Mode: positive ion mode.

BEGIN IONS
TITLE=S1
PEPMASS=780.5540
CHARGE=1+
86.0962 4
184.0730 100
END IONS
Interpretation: C44H79NO8P+; most likely C44H78NO8P as [M+H]+. No structure assigned. Likely class: Glycerophospholipids. tR 16.1 min. Collision energy 27.5.

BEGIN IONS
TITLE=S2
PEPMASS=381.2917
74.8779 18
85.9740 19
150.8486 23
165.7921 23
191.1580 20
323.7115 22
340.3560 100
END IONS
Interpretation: Unknown. tR 16.0 min. Collision energy 27.5.

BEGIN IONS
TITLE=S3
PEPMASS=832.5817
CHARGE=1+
86.0963 4 C5H12N+
184.0730 100
END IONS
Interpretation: C48H83NO8P+; most likely C48H82NO8P as [M+H]+. No structure assigned. Likely class: Glycerophospholipids. tR 16.1 min. Collision energy 27.5.

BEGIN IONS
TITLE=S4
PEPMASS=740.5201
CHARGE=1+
67.0543 21 C5H7+
69.0699 8 C5H9+
81.0698 32 C6H9+
83.0854 8 C6H11+
93.0697 7 C7H9+
95.0854 27 C7H11+
97.1011 6 C7H13+
107.0854 8 C8H11+
109.1011 15 C8H13+
121.1009 9 C9H13+
123.1166 14 C9H15+
135.1166 7 C10H15+
137.1324 6 C10H17+
184.0730 17
263.2364 15 C18H31O+
306.2784 7 C20H36NO+
337.2735 7 C21H37O3+
599.5023 100 C39H67O4+
END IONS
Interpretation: Composition C41H75NO8P+; not identified further. Likely class: Glycerophospholipids. tR 16.1 min. Collision energy 27.5.

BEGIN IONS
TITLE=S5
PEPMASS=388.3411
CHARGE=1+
57.0702 13 C4H9+
71.0855 20 C5H11+
101.0596 16 C5H9O2+
111.0438 21 C6H7O2+
129.0543 91 C6H9O3+
147.0648 100 C6H11O4+
END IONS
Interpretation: Composition C22H46NO4+; not identified further. Likely class: Fatty Acyls. tR 16.1 min. Collision energy 27.5.

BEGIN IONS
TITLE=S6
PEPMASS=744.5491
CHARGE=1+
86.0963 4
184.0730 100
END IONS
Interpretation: C41H79NO8P+; most likely C41H78NO8P as [M+H]+. No structure assigned. Likely class: Glycerophospholipids. tR 16.1 min. Collision energy 27.5.

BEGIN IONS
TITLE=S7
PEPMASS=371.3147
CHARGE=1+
57.0702 18 C4H9+ (piece *CCCC)
71.0855 26 C5H11+
101.0596 30 C5H9O2+
111.0439 37 C6H7O2+
129.0544 100 C6H9O3+
147.0649 96 C6H11O4+
END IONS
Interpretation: C22H42O4, seen as [M+H]+. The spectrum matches Di(2-ethylhexyl) adipate, C(CC)(CCCC)COC(=O)CCCCC(=O)OCC(CC)CCCC (MSI level 2). Belongs to Lipids and lipid-like molecules > Fatty Acyls. tR 16.1 min. Collision energy 27.5.

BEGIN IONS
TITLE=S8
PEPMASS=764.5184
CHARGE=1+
67.0544 48 C5H7+
81.0698 59 C6H9+
83.0854 25 C6H11+
91.0541 28 C7H7+
93.0698 29 C7H9+
95.0854 57 C7H11+
105.0699 23 C8H9+
107.0854 22 C8H11+
109.1010 35 C8H13+
119.0854 30 C9H11+
121.1010 29 C9H13+
123.1166 23 C9H15+
133.1010 25 C10H13+
184.0730 79
337.2728 95 C21H37O3+
339.2889 27 C21H39O3+
575.5020 52 C37H67O4+
623.5018 100 C41H67O4+
END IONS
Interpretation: Composition C43H75NO8P+; not identified further. Likely class: Glycerophospholipids. tR 16.1 min. Collision energy 27.5.

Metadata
Acquired on: Thermo Q Exactive Orbitrap
Run type: pooled QC
Method: positive mode
This injection: treatment: Control Diet; sample source: Heart; material: Heart
Study: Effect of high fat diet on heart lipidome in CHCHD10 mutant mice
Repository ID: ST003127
